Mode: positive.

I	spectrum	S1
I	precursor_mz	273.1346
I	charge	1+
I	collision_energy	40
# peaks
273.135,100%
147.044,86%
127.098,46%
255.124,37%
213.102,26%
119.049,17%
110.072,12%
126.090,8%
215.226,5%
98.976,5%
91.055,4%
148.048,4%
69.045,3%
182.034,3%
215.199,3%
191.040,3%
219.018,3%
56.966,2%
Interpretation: Likely formula C14H16N4O2 ([M+H]+, ion C14H17N4O2+). Class: Cinnamic acids and derivatives. Elutes at 5.1 min.
Peak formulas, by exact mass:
91.055: C7H7+ (loss of C7H10N4O2)
110.072: C5H8N3+ (loss of C9H9NO2)
119.049: C8H7O+ (loss of C6H10N4O)
127.098: C5H11N4+ (loss of C9H6O2)
147.044: C9H7O2+ (loss of C5H10N4)
213.102: C13H13N2O+ (loss of CH4N2O)
255.124: C14H15N4O+ (loss of H2O)
273.135: C14H17N4O2+ (precursor)

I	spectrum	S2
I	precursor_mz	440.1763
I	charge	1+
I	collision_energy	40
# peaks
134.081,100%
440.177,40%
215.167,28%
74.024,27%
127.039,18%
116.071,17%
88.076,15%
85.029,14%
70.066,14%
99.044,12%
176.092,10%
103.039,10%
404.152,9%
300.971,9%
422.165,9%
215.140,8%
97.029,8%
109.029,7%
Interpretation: Composition C17H30NO12+; not identified further. Elutes at 4.9 min.
Peak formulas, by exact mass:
70.066: C4H8N+
74.024: C2H4NO2+
85.029: C4H5O2+
88.076: C4H10NO+
97.029: C5H5O2+
99.044: C5H7O2+
103.039: C4H7O3+
109.029: C6H5O2+
116.071: C5H10NO2+
127.039: C6H7O3+
134.081: C5H12NO3+
176.092: C7H14NO4+
215.167: C15H21N+•
422.165: C17H28NO11+ (loss of H2O)
440.177: C17H30NO12+ (precursor)

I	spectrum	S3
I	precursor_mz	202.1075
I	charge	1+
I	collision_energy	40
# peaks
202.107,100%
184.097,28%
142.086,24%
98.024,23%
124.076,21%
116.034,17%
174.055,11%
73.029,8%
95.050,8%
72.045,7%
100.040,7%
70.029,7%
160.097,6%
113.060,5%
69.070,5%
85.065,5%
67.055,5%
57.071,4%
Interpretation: Composition C9H16NO4+; not identified further. Class: Organooxygen compounds. Elutes at 5.1 min.
Peak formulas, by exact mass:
57.071: C4H9+ (loss of C5H7NO4)
67.055: C5H7+ (loss of C4H9NO4)
69.070: C5H9+ (loss of C4H7NO4)
70.029: C3H4NO+ (loss of C6H12O3)
72.045: C3H6NO+ (loss of C6H10O3)
73.029: C3H5O2+ (loss of C6H11NO2)
85.065: C5H9O+ (loss of C4H7NO3)
95.050: C6H7O+ (loss of C3H9NO3)
98.024: C4H4NO2+ (loss of C5H12O2)
100.040: C4H6NO2+ (loss of C5H10O2)
113.060: C6H9O2+ (loss of C3H7NO2)
116.034: C4H6NO3+ (loss of C5H10O)
124.076: C7H10NO+ (loss of C2H6O3)
142.086: C7H12NO2+ (loss of C2H4O2)
160.097: C7H14NO3+ (loss of C2H2O)
184.097: C9H14NO3+ (loss of H2O)
202.107: C9H16NO4+ (precursor)

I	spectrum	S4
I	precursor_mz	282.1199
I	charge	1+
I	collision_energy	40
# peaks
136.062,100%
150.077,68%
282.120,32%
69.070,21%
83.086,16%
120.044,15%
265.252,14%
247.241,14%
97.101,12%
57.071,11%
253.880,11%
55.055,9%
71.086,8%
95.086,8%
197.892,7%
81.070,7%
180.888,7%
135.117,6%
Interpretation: Composition C11H16N5O4+; not identified further. Elutes at 4.9 min.
Peak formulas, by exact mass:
55.055: C4H7+
57.071: C4H9+
69.070: C5H9+
71.086: C5H11+
81.070: C6H9+
83.086: C6H11+ (loss of C5H5N5O4)
95.086: C7H11+ (loss of C4H5N5O4)
97.101: C7H13+ (loss of C4H3N5O4)
120.044: C7H6NO+ (loss of C4H10N4O3)
136.062: C5H6N5+ (loss of C6H10O4)
150.077: C6H8N5+ (loss of C5H8O4)
282.120: C11H16N5O4+ (precursor)

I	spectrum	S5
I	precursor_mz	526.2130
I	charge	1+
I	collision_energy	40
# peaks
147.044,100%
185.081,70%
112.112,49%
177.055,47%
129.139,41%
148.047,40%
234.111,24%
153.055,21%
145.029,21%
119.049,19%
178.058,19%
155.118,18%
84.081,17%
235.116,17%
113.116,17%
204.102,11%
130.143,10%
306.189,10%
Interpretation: Composition C21H36NO14+; not identified further. Elutes at 5.1 min.
Peak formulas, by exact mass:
119.049: C8H7O+
145.029: C9H5O2+
147.044: C9H7O2+
153.055: C8H9O3+
177.055: C10H9O3+
185.081: C9H13O4+
204.102: C12H14NO2+

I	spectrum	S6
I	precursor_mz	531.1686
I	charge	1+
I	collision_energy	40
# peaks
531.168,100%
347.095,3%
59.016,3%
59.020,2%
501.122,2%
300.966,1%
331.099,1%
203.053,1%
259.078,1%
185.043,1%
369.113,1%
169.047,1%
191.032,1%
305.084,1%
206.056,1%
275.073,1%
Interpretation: Likely formula C21H32O14 ([M+Na]+, ion C21H32NaO14+). Elutes at 5.1 min.
Chance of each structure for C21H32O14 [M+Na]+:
COc1cc(OC2OC(COC3OC(CO)C(O)C(O)C3O)C(O)C(O)C2O)cc(OC)c1OC (in silico): 12%
not listed: 88%
Peak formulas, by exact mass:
169.047: C6H10NaO4+
185.043: C6H10NaO5+
191.032: C8H8NaO4+
203.053: C6H12NaO6+
206.056: C9H11NaO4+•
259.078: C9H16NaO7+
300.966: C4H6NaO14+
305.084: C10H18NaO9+
331.099: C12H20NaO9+
347.095: C12H20NaO10+ (loss of C9H12O4)
501.122: C19H26NaO14+ (loss of C2H6)
531.168: C21H32NaO14+ (precursor)

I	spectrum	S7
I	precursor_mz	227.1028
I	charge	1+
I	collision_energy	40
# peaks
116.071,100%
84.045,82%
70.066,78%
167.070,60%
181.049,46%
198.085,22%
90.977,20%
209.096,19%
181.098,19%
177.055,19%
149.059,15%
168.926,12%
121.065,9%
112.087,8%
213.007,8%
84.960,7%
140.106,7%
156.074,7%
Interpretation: Composition C10H15N2O4+; not identified further. Class: Carboxylic acids and derivatives. Elutes at 4.9 min.
Peak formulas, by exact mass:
70.066: C4H8N+ (loss of C6H7NO4)
84.045: C4H6NO+ (loss of C6H9NO3)
116.071: C5H10NO2+ (loss of C5H5NO2)
121.065: C8H9O+ (loss of C2H6N2O3)
140.106: C8H14NO+ (loss of C2HNO3)
149.059: C9H9O2+ (loss of CH6N2O2)
167.070: C9H11O3+ (loss of CH4N2O)
181.049: C9H9O4+ (loss of CH6N2)
181.098: C9H13N2O2+ (loss of CH2O2)

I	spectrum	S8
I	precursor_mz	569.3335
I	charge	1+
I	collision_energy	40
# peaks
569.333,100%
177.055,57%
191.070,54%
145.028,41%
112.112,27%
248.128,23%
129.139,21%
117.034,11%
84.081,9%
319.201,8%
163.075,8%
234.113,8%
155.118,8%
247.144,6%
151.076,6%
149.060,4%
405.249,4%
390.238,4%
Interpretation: Likely formula C31H44N4O6 ([M+H]+, ion C31H45N4O6+). Class: Cinnamic acids and derivatives. Elutes at 5.1 min.
Chance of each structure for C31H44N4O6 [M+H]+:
COc1cc(C=CC(=O)N(CCCN)CCCCNCCCNC(=O)C=Cc2ccc(OC)c(OC)c2)ccc1O (in silico): 6%
COc1cc(C=CC(=O)N(CCCN)CCCCN(CCCN)C(=O)C=Cc2ccc(OC)c(OC)c2)ccc1O (in silico): 5%
not listed: 89%
Peak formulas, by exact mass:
84.081: C5H10N+
112.112: C7H14N+
117.034: C8H5O+
129.139: C7H17N2+
145.028: C9H5O2+
149.060: C9H9O2+
151.076: C9H11O2+
155.118: C8H15N2O+
163.075: C10H11O2+
177.055: C10H9O3+
191.070: C11H11O3+
234.113: C13H16NO3+
247.144: C14H19N2O2+
248.128: C14H18NO3+
319.201: C18H27N2O3+
390.238: C21H32N3O4+ (loss of C10H13NO2)
405.249: C21H33N4O4+ (loss of C10H12O2)
569.333: C31H45N4O6+ (precursor)

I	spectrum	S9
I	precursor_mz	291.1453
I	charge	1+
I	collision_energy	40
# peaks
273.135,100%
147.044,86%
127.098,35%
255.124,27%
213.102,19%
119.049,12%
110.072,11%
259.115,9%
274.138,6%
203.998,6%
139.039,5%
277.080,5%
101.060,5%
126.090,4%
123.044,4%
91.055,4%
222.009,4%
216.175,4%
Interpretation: Best ion formula, uncertain: C14H19N4O3+. Elutes at 5.1 min.
Peak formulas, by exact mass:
91.055: C7H7+
101.060: C5H9O2+ (loss of C9H10N4O)
110.072: C5H8N3+ (loss of C9H11NO3)
119.049: C8H7O+ (loss of C6H12N4O2)
123.044: C7H7O2+ (loss of C7H12N4O)
127.098: C5H11N4+ (loss of C9H8O3)
139.039: C7H7O3+ (loss of C7H12N4)
147.044: C9H7O2+ (loss of C5H12N4O)
213.102: C13H13N2O+ (loss of CH6N2O2)
255.124: C14H15N4O+ (loss of 2 H2O)
273.135: C14H17N4O2+ (loss of H2O)

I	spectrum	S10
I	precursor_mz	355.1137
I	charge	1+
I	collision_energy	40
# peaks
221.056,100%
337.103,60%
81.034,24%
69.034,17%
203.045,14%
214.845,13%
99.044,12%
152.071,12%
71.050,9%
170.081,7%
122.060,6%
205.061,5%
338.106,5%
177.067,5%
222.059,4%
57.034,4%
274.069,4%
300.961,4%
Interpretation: Likely formula C15H18N2O8 ([M+H]+, ion C15H19N2O8+). Elutes at 5.1 min.
Peak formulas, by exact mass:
57.034: C3H5O+
69.034: C4H5O+
71.050: C4H7O+
81.034: C5H5O+
99.044: C5H7O2+
122.060: C7H8NO+
152.071: C8H10NO2+
170.081: C8H12NO3+ (loss of C7H7NO5)
203.045: C10H7N2O3+ (loss of C5H12O5)
205.061: C10H9N2O3+ (loss of C5H10O5)
221.056: C10H9N2O4+ (loss of C5H10O4)
337.103: C15H17N2O7+ (loss of H2O)

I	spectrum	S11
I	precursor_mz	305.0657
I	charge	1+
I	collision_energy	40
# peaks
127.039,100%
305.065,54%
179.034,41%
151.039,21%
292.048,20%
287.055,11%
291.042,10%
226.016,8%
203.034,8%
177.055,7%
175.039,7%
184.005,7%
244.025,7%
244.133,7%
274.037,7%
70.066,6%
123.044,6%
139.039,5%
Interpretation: Likely formula C15H12O7 ([M+H]+, ion C15H13O7+). Elutes at 5.1 min.
Peak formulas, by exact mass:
123.044: C7H7O2+ (loss of C8H6O5)
127.039: C6H7O3+ (loss of C9H6O4)
139.039: C7H7O3+ (loss of C8H6O4)
151.039: C8H7O3+ (loss of C7H6O4)
175.039: C10H7O3+ (loss of C5H6O4)
177.055: C10H9O3+ (loss of C5H4O4)
179.034: C9H7O4+ (loss of C6H6O3)
203.034: C11H7O4+ (loss of C4H6O3)
287.055: C15H11O6+ (loss of H2O)
305.065: C15H13O7+ (precursor)

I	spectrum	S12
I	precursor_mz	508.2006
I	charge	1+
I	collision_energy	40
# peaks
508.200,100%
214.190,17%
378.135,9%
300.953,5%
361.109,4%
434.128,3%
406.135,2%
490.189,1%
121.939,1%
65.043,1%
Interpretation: Best formula C27H22FN9O as [M+H]+; not identified further. Elutes at 4.9 min.
Peak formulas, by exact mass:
361.109: C23H13N4O+ (loss of C4H10FN5)
378.135: C23H16N5O+ (loss of C4H7FN4)
434.128: C23H13FN9+ (loss of C4H10O)
490.189: C27H21FN9+ (loss of H2O)
508.200: C27H23FN9O+ (precursor)

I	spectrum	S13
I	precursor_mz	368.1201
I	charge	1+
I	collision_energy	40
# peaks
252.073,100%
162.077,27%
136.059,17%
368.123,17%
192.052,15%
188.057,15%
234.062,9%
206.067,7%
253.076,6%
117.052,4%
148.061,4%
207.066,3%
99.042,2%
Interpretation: Likely formula C14H17N5O7 ([M+H]+, ion C14H18N5O7+). Elutes at 5.1 min.
Chance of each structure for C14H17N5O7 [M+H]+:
O=C(O)CC(Nc1ncnc2c1ncn2C1CC(O)C(CO)O1)C(=O)O (in silico): 21%
not listed: 79%
Peak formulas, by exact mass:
188.057: C8H6N5O+ (loss of C6H12O6)
206.067: C8H8N5O2+ (loss of C6H10O5)
252.073: C9H10N5O4+ (loss of C5H8O3)
368.123: C14H18N5O7+ (precursor)

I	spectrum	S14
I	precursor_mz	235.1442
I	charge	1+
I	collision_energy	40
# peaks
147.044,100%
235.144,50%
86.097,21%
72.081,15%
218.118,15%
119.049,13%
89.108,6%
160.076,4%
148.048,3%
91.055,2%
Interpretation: Tentative: Coumaroyl putrescin (C13H18N2O2, [M+H]+), c1cc(C=CC(=O)NCCCCN)ccc1O, or a close isomer. Elutes at 5.1 min.
Peak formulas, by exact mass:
89.108: C4H13N2+ (loss of C9H6O2)
91.055: C7H7+ (loss of C6H12N2O2)
119.049: C8H7O+ (loss of C5H12N2O)
147.044: C9H7O2+ (loss of C4H12N2)
218.118: C13H16NO2+ (loss of NH3)
235.144: C13H19N2O2+ (precursor)

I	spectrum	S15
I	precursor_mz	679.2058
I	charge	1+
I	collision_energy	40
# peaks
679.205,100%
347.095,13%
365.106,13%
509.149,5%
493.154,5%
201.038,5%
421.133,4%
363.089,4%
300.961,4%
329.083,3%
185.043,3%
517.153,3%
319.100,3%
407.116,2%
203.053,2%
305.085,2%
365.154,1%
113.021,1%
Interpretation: Likely formula C26H40O19 ([M+Na]+, ion C26H40NaO19+). Elutes at 4.9 min.
Peak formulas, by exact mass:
113.021: C3H6NaO3+
185.043: C6H10NaO5+
201.038: C6H10NaO6+
203.053: C6H12NaO6+
305.085: C10H18NaO9+
319.100: C11H20NaO9+
329.083: C21H13O4+
347.095: C12H20NaO10+
363.089: C21H15O6+
365.106: C12H22NaO11+
365.154: C26H21O2+
407.116: C14H24NaO12+
421.133: C15H26NaO12+
493.154: C18H30NaO14+ (loss of C8H10O5)
509.149: C18H30NaO15+ (loss of C8H10O4)
517.153: C20H30NaO14+ (loss of C6H10O5)
679.205: C26H40NaO19+ (precursor)

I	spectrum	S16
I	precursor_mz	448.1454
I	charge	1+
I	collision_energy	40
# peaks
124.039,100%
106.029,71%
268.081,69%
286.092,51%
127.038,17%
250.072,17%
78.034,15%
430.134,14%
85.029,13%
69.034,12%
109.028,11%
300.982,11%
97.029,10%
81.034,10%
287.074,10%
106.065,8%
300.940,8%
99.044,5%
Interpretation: Composition C18H26NO12+; not identified further. Elutes at 4.9 min.
Peak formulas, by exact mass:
69.034: C4H5O+
78.034: C5H4N+
81.034: C5H5O+
85.029: C4H5O2+
97.029: C5H5O2+
99.044: C5H7O2+
106.029: C6H4NO+
106.065: C7H8N+
109.028: C6H5O2+
124.039: C6H6NO2+
127.038: C6H7O3+
250.072: C12H12NO5+ (loss of C6H14O7)
268.081: C12H14NO6+ (loss of C6H12O6)
286.092: C12H16NO7+ (loss of C6H10O5)
430.134: C18H24NO11+ (loss of H2O)

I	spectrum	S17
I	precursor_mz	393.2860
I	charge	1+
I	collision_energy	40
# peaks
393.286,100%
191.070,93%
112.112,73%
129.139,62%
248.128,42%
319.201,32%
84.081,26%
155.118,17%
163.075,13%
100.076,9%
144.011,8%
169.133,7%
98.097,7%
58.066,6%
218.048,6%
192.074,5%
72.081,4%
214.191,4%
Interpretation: Likely formula C21H36N4O3 ([M+H]+, ion C21H37N4O3+). Elutes at 5.1 min.
Chance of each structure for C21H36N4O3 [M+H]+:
COc1ccc(C=CC(=O)NCCCNCCCCNCCCN)cc1OC (in silico): 15%
not listed: 85%
Peak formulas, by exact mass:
58.066: C3H8N+
72.081: C4H10N+
84.081: C5H10N+
98.097: C6H12N+
100.076: C5H10NO+
112.112: C7H14N+
129.139: C7H17N2+
155.118: C8H15N2O+
163.075: C10H11O2+
169.133: C9H17N2O+
191.070: C11H11O3+
214.191: C11H24N3O+ (loss of C10H13NO2)
248.128: C14H18NO3+ (loss of C7H19N3)
319.201: C18H27N2O3+ (loss of C3H10N2)
393.286: C21H37N4O3+ (precursor)

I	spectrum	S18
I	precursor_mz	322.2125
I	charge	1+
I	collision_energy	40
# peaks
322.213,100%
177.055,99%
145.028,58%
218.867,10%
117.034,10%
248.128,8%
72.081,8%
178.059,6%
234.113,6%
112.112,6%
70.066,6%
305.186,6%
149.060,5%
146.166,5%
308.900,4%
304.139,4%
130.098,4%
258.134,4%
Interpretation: Likely formula C17H27N3O3 ([M+H]+, ion C17H28N3O3+). Elutes at 5.0 min.
Chance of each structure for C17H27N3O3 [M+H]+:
COc1cc(C=CC(=O)NCCCCNCCCN)ccc1O: 30%
COc1cc(C=CC(=O)NCCCNCCCCN)ccc1O (in silico): 7%
not listed: 63%
Peak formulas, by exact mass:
70.066: C4H8N+
72.081: C4H10N+
112.112: C7H14N+
117.034: C8H5O+
145.028: C9H5O2+ (loss of C8H23N3O)
146.166: C7H20N3+ (loss of C10H8O3)
149.060: C9H9O2+ (loss of C8H19N3O)
177.055: C10H9O3+ (loss of C7H19N3)
234.113: C13H16NO3+ (loss of C4H12N2)
248.128: C14H18NO3+ (loss of C3H10N2)
305.186: C17H25N2O3+ (loss of NH3)
322.213: C17H28N3O3+ (precursor)

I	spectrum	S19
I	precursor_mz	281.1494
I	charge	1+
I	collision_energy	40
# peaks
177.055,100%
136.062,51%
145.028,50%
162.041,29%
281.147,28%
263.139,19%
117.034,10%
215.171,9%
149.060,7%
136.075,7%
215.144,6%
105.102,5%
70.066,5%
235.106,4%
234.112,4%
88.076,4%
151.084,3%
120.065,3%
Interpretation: Likely formula C14H20N2O4 ([M+H]+, ion C14H21N2O4+). Elutes at 5.1 min.
Chance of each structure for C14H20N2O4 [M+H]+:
COc1cc(C=CC(O)=NCCC(O)CN)ccc1O: 7%
COc1cc(C=CC(=O)NCC(O)CCN)ccc1O: 4%
not listed: 89%
Peak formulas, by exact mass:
70.066: C4H8N+
105.102: C4H13N2O+ (loss of C10H8O3)
117.034: C8H5O+ (loss of C6H16N2O3)
136.075: C8H10NO+ (loss of C6H11NO3)
145.028: C9H5O2+ (loss of C5H16N2O2)
149.060: C9H9O2+ (loss of C5H12N2O2)
177.055: C10H9O3+ (loss of C4H12N2O)
263.139: C14H19N2O3+ (loss of H2O)
281.147: C14H21N2O4+ (precursor)

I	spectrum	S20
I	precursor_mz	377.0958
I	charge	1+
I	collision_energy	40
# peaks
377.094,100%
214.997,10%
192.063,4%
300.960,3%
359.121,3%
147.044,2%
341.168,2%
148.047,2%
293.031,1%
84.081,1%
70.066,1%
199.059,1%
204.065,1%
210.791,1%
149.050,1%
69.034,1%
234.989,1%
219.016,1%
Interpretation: Likely formula C15H18N2O8 ([M+Na]+, ion C15H18N2NaO8+). This ion alone may not settle the call. Elutes at 5.1 min.
Peak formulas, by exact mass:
69.034: C4H5O+
70.066: C4H8N+
84.081: C5H10N+
147.044: C9H7O2+
192.063: C8H11NNaO3+ (loss of C7H7NO5)
293.031: C13H9O8+ (loss of C2H9N2Na)
377.094: C15H18N2NaO8+ (precursor)

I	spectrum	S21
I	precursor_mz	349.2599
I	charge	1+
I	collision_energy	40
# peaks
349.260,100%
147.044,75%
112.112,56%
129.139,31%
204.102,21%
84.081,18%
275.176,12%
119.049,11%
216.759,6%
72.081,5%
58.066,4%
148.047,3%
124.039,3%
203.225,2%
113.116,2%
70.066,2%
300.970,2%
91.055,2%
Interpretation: Likely formula C19H32N4O2 ([M+H]+, ion C19H33N4O2+). Elutes at 5.1 min.
Chance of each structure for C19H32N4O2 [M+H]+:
NCCCNCCCCNCCCNC(=O)C=Cc1ccc(O)cc1 (in silico): 19%
NCCCNCCCCNCCCNC(=O)C=Cc1cccc(O)c1: 13%
not listed: 68%
Peak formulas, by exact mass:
58.066: C3H8N+
72.081: C4H10N+
84.081: C5H10N+
112.112: C7H14N+
119.049: C8H7O+
129.139: C7H17N2+
147.044: C9H7O2+
204.102: C12H14NO2+ (loss of C7H19N3)
275.176: C16H23N2O2+ (loss of C3H10N2)
349.260: C19H33N4O2+ (precursor)

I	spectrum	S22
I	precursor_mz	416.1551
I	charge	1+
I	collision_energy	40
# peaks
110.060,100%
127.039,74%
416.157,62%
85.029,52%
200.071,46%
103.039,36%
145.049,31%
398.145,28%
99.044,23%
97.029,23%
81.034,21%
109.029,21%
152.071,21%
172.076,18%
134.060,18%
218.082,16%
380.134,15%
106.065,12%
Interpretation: Likely formula C18H25NO10 ([M+H]+, ion C18H26NO10+). Class: Saccharolipids. Elutes at 5.1 min.
Chance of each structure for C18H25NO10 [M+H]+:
CC(O)(CC(=O)O)CC(=O)OCC1OC(Oc2ccc(N)cc2)C(O)C(O)C1O (in silico): 10%
not listed: 90%
Peak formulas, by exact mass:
81.034: C5H5O+
85.029: C4H5O2+
97.029: C5H5O2+
99.044: C5H7O2+
103.039: C4H7O3+
106.065: C7H8N+
109.029: C6H5O2+
110.060: C6H8NO+
127.039: C6H7O3+
134.060: C8H8NO+
145.049: C6H9O4+
152.071: C8H10NO2+
172.076: C11H10NO+
200.071: C12H10NO2+
218.082: C12H12NO3+ (loss of C6H14O7)
380.134: C18H22NO8+ (loss of 2 H2O)
398.145: C18H24NO9+ (loss of H2O)
416.157: C18H26NO10+ (precursor)

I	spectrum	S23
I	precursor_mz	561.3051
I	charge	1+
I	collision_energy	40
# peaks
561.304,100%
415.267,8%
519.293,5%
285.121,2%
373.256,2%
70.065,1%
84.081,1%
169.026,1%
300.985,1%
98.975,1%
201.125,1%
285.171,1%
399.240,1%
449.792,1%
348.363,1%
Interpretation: Likely formula C30H42N4O5 ([M+Na]+, ion C30H42N4NaO5+). This ion alone may not settle the call. Elutes at 5.1 min.
Peak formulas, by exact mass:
70.065: C4H8N+
84.081: C5H10N+
169.026: C9H6NaO2+
201.125: C12H18NaO+
415.267: C21H36N4NaO3+ (loss of C9H6O2)
561.304: C30H42N4NaO5+ (precursor)

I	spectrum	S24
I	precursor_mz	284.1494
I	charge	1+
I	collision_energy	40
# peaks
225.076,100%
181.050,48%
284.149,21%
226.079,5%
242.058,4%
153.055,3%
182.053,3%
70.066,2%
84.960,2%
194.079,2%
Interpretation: Likely formula C14H22NO5 ([M]+, ion C14H22NO5+). Class: Benzene and substituted derivatives. Elutes at 4.9 min.
Chance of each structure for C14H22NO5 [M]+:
COc1cc(C(=O)OCC[N+](C)(C)C)cc(OC)c1O (in silico): 15%
not listed: 85%
Peak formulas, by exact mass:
181.050: C9H9O4+ (loss of C5H13NO)
225.076: C11H13O5+ (loss of C3H9N)
284.149: C14H22NO5+ (precursor)

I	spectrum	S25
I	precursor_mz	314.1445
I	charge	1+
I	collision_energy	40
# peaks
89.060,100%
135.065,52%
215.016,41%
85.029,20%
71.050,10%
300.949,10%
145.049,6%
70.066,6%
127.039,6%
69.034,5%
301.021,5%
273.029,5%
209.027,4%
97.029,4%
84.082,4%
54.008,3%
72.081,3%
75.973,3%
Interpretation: Likely formula C11H20O9 ([M+NH4]+, ion C11H24NO9+). Elutes at 4.9 min.
Peak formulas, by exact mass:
69.034: C4H5O+
71.050: C4H7O+
85.029: C4H5O2+
89.060: C4H9O2+
97.029: C5H5O2+
127.039: C6H7O3+ (loss of C5H17NO6)
135.065: C5H11O4+ (loss of C6H13NO5)
145.049: C6H9O4+ (loss of C5H15NO5)

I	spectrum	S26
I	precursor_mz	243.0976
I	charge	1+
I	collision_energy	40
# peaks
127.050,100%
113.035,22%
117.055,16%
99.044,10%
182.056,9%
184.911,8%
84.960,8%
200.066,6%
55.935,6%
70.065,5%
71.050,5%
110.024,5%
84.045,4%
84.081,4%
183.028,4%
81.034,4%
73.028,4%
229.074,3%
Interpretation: Likely formula C10H14N2O5 ([M+H]+, ion C10H15N2O5+). Elutes at 4.9 min.
Chance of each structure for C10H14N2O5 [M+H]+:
Thymidine, Cc1cn(C2CC(O)C(CO)O2)c(=O)[nH]c1=O: 9%
CC(=O)C1=NC(=O)N(C2CC(O)C(CO)O2)C1: 3%
not listed: 88%
Peak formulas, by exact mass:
70.065: C4H8N+ (loss of C6H7NO5)
71.050: C4H7O+ (loss of C6H8N2O4)
84.045: C4H6NO+ (loss of C6H9NO4)
84.081: C5H10N+ (loss of C5H5NO5)
99.044: C5H7O2+ (loss of C5H8N2O3)
110.024: C5H4NO2+ (loss of C5H11NO3)
113.035: C4H5N2O2+ (loss of C6H10O3)
117.055: C5H9O3+ (loss of C5H6N2O2)
127.050: C5H7N2O2+ (loss of C5H8O3)

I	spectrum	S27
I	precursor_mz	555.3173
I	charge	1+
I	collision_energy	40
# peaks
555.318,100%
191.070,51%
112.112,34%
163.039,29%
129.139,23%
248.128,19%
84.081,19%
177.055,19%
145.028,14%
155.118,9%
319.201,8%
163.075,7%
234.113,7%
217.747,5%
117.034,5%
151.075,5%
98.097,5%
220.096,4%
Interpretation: Likely formula C30H42N4O6 ([M+H]+, ion C30H43N4O6+). Elutes at 5.1 min.
Peak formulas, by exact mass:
84.081: C5H10N+
98.097: C6H12N+
112.112: C7H14N+
117.034: C8H5O+
129.139: C7H17N2+
145.028: C9H5O2+
151.075: C9H11O2+
155.118: C8H15N2O+
163.039: C9H7O3+
177.055: C10H9O3+
191.070: C11H11O3+
220.096: C12H14NO3+
234.113: C13H16NO3+
555.318: C30H43N4O6+ (precursor)

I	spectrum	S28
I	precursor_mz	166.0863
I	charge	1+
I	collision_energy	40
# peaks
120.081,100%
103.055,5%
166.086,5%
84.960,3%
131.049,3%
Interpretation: Composition C9H12NO2+; not identified further. Class: Carboxylic acids and derivatives. May be an in-source fragment. Elutes at 5.1 min.
Peak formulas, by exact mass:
103.055: C8H7+ (loss of CH5NO2)
120.081: C8H10N+ (loss of CH2O2)
166.086: C9H12NO2+ (precursor)

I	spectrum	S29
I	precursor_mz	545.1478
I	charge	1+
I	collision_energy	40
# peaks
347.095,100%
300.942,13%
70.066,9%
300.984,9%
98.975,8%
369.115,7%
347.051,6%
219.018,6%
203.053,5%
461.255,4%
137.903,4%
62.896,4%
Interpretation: Likely formula C21H30O15 ([M+Na]+, ion C21H30NaO15+). Class: Tannins. Elutes at 5.1 min.
Peak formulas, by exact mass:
203.053: C6H12NaO6+
347.095: C12H20NaO10+ (loss of C9H10O5)
369.115: C15H22NaO9+ (loss of C6H8O6)

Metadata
Organism or sample type: Triticum aestivum
Instrument: Thermo Q Exactive HF-X Orbitrap
Extract: 80% methanol
Method: positive polarity, C18
Strain: Zhengmai 7698
Material: grain
Sample metadata: chromatography: Reversed phase; Thermo Hypersil GOLD C18 (100 x 2.1mm, 1.9um); cultivar: ZM7698
Data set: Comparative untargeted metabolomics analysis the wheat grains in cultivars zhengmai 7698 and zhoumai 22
